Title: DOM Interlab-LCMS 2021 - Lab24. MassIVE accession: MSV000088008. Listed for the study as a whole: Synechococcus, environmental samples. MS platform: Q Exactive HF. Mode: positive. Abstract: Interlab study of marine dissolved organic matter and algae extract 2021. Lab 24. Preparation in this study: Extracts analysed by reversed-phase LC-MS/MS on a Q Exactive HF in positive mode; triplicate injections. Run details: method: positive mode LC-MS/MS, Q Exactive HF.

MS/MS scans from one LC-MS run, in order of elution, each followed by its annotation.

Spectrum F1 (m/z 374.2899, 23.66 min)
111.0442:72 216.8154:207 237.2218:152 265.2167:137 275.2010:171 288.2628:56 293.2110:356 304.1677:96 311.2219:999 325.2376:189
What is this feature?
Likely formula C20H36O5 ([M+NH4]+, ion C20H40NO5+). Estimated probability 0.95.
Annotated peaks: 111.0442: C6H7O2+ | 237.2218: C16H29O+ loss of C4H11NO4 | 265.2167: C17H29O2+ loss of C3H11NO3 | 275.2010: C18H27O2+ loss of C2H13NO3 | 293.2110: C18H29O3+ loss of C2H11NO2 | 311.2219: C18H31O4+ loss of C2H9NO | 325.2376: C19H33O4+ loss of CH7NO

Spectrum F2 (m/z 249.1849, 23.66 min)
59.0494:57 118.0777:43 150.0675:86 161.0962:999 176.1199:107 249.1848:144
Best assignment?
Likely formula C16H24O2 ([M+H]+, ion C16H25O2+). Estimated probability 0.90.
Annotated peaks: 59.0494: C3H7O+ loss of C13H18O | 161.0962: C11H13O+ loss of C5H12O | 176.1199: C12H16O+• | 249.1848: C16H25O2+ (precursor)

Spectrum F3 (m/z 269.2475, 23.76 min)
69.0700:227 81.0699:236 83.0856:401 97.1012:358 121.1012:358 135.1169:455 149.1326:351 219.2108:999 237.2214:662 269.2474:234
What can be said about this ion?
Ion formula C17H33O2+; adduct and structure open. Estimated probability 1.00.
Annotated peaks: 69.0700: C5H9+ | 81.0699: C6H9+ loss of C11H24O2 | 83.0856: C6H11+ loss of C11H22O2 | 97.1012: C7H13+ loss of C10H20O2 | 121.1012: C9H13+ loss of C8H20O2 | 135.1169: C10H15+ loss of C7H18O2 | 219.2108: C16H27+ loss of CH6O2 | 237.2214: C16H29O+ loss of CH4O | 269.2474: C17H33O2+ (precursor)
Ranked candidates for C17H34O3 [M+H-H2O]+: methyl 7-hydroxyhexadecanoate, CCCCCCCCCC(O)CCCCCC(=O)OC 7% | methyl 10-hydroxyhexadecanoate, CCCCCCC(O)CCCCCCCCC(=O)OC 7% | methyl 8-hydroxyhexadecanoate, CCCCCCCCC(O)CCCCCCC(=O)OC 6% | methyl 6-hydroxyhexadecanoate, CCCCCCCCCCC(O)CCCCC(=O)OC 5% | methyl 9-hydroxyhexadecanoate, CCCCCCCC(O)CCCCCCCC(=O)OC 3% | other 72%

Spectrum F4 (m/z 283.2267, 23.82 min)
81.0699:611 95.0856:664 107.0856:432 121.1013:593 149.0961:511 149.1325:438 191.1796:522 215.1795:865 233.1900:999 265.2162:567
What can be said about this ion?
Ion formula C17H31O3+; adduct and structure open. Estimated probability 0.99.
Annotated peaks: 81.0699: C6H9+ | 95.0856: C7H11+ loss of C10H20O3 | 107.0856: C8H11+ loss of C9H20O3 | 121.1013: C9H13+ loss of C8H18O3 | 149.0961: C10H13O+ loss of C7H18O2 | 149.1325: C11H17+ loss of C6H14O3 | 191.1796: C14H23+ loss of C3H8O3 | 215.1795: C16H23+ loss of CH8O3 | 233.1900: C16H25O+ loss of CH6O2 | 265.2162: C17H29O2+ loss of H2O

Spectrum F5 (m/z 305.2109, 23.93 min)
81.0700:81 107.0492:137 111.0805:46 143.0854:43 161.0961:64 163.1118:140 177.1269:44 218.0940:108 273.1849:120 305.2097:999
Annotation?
Ion formula C19H29O3+; adduct and structure open. Estimated probability 0.96.
Annotated peaks: 81.0700: C6H9+ | 107.0492: C7H7O+ loss of C12H22O2 | 111.0805: C7H11O+ loss of C12H18O2 | 143.0854: C11H11+ loss of C8H18O3 | 161.0961: C11H13O+ loss of C8H16O2 | 163.1118: C11H15O+ loss of C8H14O2 | 177.1269: C12H17O+ loss of C7H12O2 | 273.1849: C18H25O2+ loss of CH4O | 305.2097: C19H29O3+ (precursor)
